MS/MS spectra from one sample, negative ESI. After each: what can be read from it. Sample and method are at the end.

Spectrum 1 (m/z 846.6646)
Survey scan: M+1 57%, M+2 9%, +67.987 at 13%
800.659: 100 C46H90NO9- loss of CH2O2
638.607: 81 C40H80NO4-
786.599: 60 C44H84NO10- loss of C3H8O
295.263: 45 C19H35O2-
283.263: 27 C18H35O2-
309.315: 14 C21H41O-
380.353: 10 C24H46NO2-
648.146: 6
392.253: 5
733.354: 5
226.977: 5
461.424: 5
822.674: 5
158.818: 4
Annotation: The ion is C47H92NO11-. Confidence 0.98. RT 8.8 min. CE 35.

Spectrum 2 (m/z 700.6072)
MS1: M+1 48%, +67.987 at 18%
654.607: 100 C40H80NO5- loss of CH2O2
522.346: 11
394.369: 8 C25H48NO2-
654.443: 6
321.702: 6
621.575: 6 C40H77O4- loss of CH5NO3
85.098: 5
293.812: 5
349.666: 5
241.220: 5
370.077: 5
246.855: 5
Annotation: Ion C41H82NO7-, likely [M+HCOO]- of C40H81NO5; structure open. Confidence 0.92. RT 9.1 min. CE 35.

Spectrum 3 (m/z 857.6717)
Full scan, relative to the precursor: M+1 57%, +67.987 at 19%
797.651: 100 C46H90N2O6P- loss of C2H4O2
168.042: 13 C4H11NO4P-
857.670: 1 C48H94N2O8P- precursor
798.597: 1
Annotation: [M+HCOO]- of SM 42:2;O2, C47H93N2O6P. Confidence 0.99. RT 8.9 min. CE 35.

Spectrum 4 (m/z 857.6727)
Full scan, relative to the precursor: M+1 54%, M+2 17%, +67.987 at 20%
797.651: 100 C46H90N2O6P- loss of C2H4O2
168.042: 14 C4H11NO4P-
857.670: 1 C48H94N2O8P- precursor
Annotation: [M+HCOO]- of SM 42:2;O2, C47H93N2O6P. Confidence 1.00. RT 9.1 min. CE 35.

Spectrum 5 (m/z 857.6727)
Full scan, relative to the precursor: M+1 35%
797.651: 100 C46H90N2O6P- loss of C2H4O2
352.843: 18
168.042: 16 C4H11NO4P-
351.931: 13
166.119: 11
133.114: 10
121.854: 9
147.048: 9
106.949: 7
Annotation: Lipid: SM 42:2;O2 (C47H93N2O6P, [M+HCOO]-). RT 8.7 min. CE 35.

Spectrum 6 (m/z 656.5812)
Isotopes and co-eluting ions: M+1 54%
610.576: 100 C38H76NO4- loss of CH2O2
296.259: 7 C18H34NO2-
225.221: 5 C15H29O-
248.898: 4
211.206: 4
501.307: 4
610.521: 4
462.005: 3
134.103: 3
100.898: 3
Annotation: The ion is C39H78NO6-. Confidence 0.90. RT 9.1 min. CE 35.

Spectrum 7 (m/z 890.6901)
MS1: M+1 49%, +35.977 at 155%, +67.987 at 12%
844.684: 100 C48H94NO10- loss of CH2O2
452.408: 22 C28H54NO3-
351.361: 6 C24H47O-
664.622: 4 C42H82NO4-
682.628: 3
429.968: 3
93.857: 3
177.985: 3
182.792: 3
101.024: 3
157.917: 3
200.913: 2
118.874: 2
115.949: 2
Annotation: The ion is C49H96NO12-. Confidence 0.99. RT 9.0 min. CE 35.

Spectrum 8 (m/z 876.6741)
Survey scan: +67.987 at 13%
830.669: 100 C47H92NO10- loss of CH2O2
438.394: 14 C27H52NO3-
337.346: 7 C23H45O-
650.604: 7 C41H80NO4-
179.054: 5 C6H11O6-
444.419: 5 C30H54NO-
101.024: 5 C4H5O3-
350.906: 4
586.874: 4
425.087: 4
254.098: 4
135.063: 3
130.938: 3
131.116: 3
Annotation: The ion is C48H94NO12-. Confidence 0.99. RT 9.0 min. CE 35.

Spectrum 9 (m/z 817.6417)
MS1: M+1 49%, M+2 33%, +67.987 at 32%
757.621: 100 C43H86N2O6P- loss of C2H4O2
252.961: 9
168.042: 9 C4H11NO4P-
652.953: 9
276.825: 9
202.238: 7
120.086: 5
89.996: 5
88.993: 4
Annotation: sphingomyelin; SM 39:1;O2; C44H89N2O6P; [M+HCOO]-. RT 8.8 min. CE 35.

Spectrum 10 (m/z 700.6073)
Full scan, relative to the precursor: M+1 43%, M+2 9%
654.607: 100 C40H80NO5- loss of CH2O2
323.333: 14 C22H43O-
369.339: 8
412.381: 7 C25H50NO3-
424.381: 5 C26H50NO3-
522.343: 4
654.441: 3
339.326: 3
368.353: 2
652.157: 2
241.218: 2
425.279: 2
195.971: 2
220.823: 2
Annotation: Ion C41H82NO7-, likely [M+HCOO]- of C40H81NO5; structure open. Confidence 0.96. RT 9.1 min. CE 35.

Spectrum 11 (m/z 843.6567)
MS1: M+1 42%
783.636: 100 C45H88N2O6P- loss of C2H4O2
168.042: 12 C4H11NO4P-
779.539: 8
466.938: 5
797.562: 5
361.299: 5
701.291: 5
813.941: 4
424.739: 4
658.488: 4
811.278: 4
729.488: 4
205.083: 4
112.985: 3
Annotation: [M+HCOO]- of SM 41:2;O2, C46H91N2O6P (rule-based lipid annotation). RT 8.7 min. CE 35.

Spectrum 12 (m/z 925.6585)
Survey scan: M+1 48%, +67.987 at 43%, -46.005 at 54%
112.985: 100 C2H2NaO4-
797.652: 77
819.581: 17
455.677: 16
647.256: 15
768.016: 14
480.156: 13
270.089: 13
282.921: 13
258.025: 13
260.258: 13 C15H34NO2-
177.864: 12
172.097: 11 C8H14NO3-
127.086: 10 C6H11N2O-
Annotation: The ion is C49H95N2NaO10P-. Another ion of the same compound would help confirm this. Confidence 0.91. RT 8.9 min. CE 35.

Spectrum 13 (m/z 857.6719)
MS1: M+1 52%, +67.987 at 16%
797.651: 100 C46H90N2O6P- loss of C2H4O2
168.042: 13 C4H11NO4P-
857.668: 1 C48H94N2O8P- precursor
Annotation: [M+HCOO]- of SM 42:2;O2, C47H93N2O6P. Confidence 1.00. RT 9.1 min. CE 35.

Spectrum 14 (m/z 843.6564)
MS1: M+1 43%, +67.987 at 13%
783.635: 100 C45H88N2O6P- loss of C2H4O2
168.042: 11 C4H11NO4P-
797.565: 4
783.552: 4
843.661: 2 C47H92N2O8P- precursor
192.039: 2
395.142: 2
254.215: 2
125.856: 1
140.876: 1
126.843: 1
139.978: 1
117.148: 1
103.941: 1
Annotation: sphingomyelin; SM 41:2;O2; C46H91N2O6P; [M+HCOO]-. RT 8.8 min. CE 35.

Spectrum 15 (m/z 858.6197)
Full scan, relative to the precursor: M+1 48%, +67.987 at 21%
295.263: 100 C19H35O2-
798.598: 78 C45H85NO8P- loss of C2H4O2
794.559: 42
776.550: 15 C45H79NO7P- loss of C2H10O3
615.873: 7
388.726: 7
461.749: 6
267.069: 6
356.101: 6
189.078: 6
203.011: 6 C7H8O5P-
231.104: 6 C14H15O3-
452.339: 6
169.858: 5
Annotation: Head-group and chain ions give phosphatidylcholine: PC 19:1_19:1, C46H88NO8P, [M+HCOO]-. RT 8.7 min. CE 35.

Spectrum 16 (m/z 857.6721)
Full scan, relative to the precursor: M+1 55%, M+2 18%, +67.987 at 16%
797.651: 100 C46H90N2O6P- loss of C2H4O2
168.042: 14 C4H11NO4P-
857.672: 1 C48H94N2O8P- precursor
Annotation: [M+HCOO]- of SM 42:2;O2, C47H93N2O6P. Confidence 1.00. RT 9.0 min. CE 35.

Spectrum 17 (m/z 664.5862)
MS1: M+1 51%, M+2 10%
618.582: 100 C40H76NO3- loss of CH2O2
390.373: 24 C26H48NO-
362.341: 11 C24H44NO-
618.528: 7
586.555: 7 C39H72NO2- loss of C2H6O3
570.562: 5 C39H72NO- loss of C2H6O4
547.224: 4
574.639: 4
209.190: 4
113.032: 3
134.031: 3
501.803: 3
227.790: 3
Annotation: The ion is C41H78NO5-. Class: Sphingolipids. Confidence 1.00. RT 9.2 min. CE 35.

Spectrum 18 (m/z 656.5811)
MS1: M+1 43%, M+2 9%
610.576: 100 C38H76NO4- loss of CH2O2
283.263: 10 C18H35O2-
326.306: 9 C20H40NO2-
338.305: 8 C21H40NO2-
295.263: 6 C19H35O2-
324.289: 5 C20H38NO2-
335.795: 4
Annotation: The ion is C39H78NO6-. Class: Sphingolipids. Confidence 1.00. RT 8.8 min. CE 35.

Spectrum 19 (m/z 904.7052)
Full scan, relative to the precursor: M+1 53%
858.700: 100 C49H96NO10- loss of CH2O2
466.424: 26 C29H56NO3-
365.377: 9 C25H49O-
696.649: 5 C43H86NO5-
411.381: 5 C26H51O3-
101.024: 4 C4H5O3-
515.852: 3
245.884: 3
839.318: 3
457.124: 3
119.034: 3
198.120: 3
136.842: 2
100.103: 2
Annotation: The ion is C50H98NO12-. Confidence 1.00. RT 9.1 min. CE 35.

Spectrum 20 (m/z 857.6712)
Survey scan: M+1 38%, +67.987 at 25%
797.651: 100 C46H90N2O6P- loss of C2H4O2
168.042: 14 C4H11NO4P-
586.891: 7
784.261: 7
468.869: 7
795.822: 6
139.007: 6
135.917: 5
161.081: 4 C7H13O4-
116.098: 4
115.920: 4
100.997: 3
109.132: 3
102.878: 3
Annotation: SM 42:2;O2, C47H93N2O6P, [M+HCOO]-; sphingomyelin by its class-specific fragments. Sum composition; the individual chains are not resolved. RT 8.8 min. CE 35.

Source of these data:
Organism: Homo sapiens
MS platform: Obitrap ID-X Tribrid
Study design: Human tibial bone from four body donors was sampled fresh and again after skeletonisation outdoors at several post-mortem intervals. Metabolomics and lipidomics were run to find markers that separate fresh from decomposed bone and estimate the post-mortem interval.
Clinical group: deceased body donor
Material: tibial bone
Decomposition stage: Skeletonised
Time: 834 days post-mortem
Method: HILIC, negative ESI, metabolomics
Title: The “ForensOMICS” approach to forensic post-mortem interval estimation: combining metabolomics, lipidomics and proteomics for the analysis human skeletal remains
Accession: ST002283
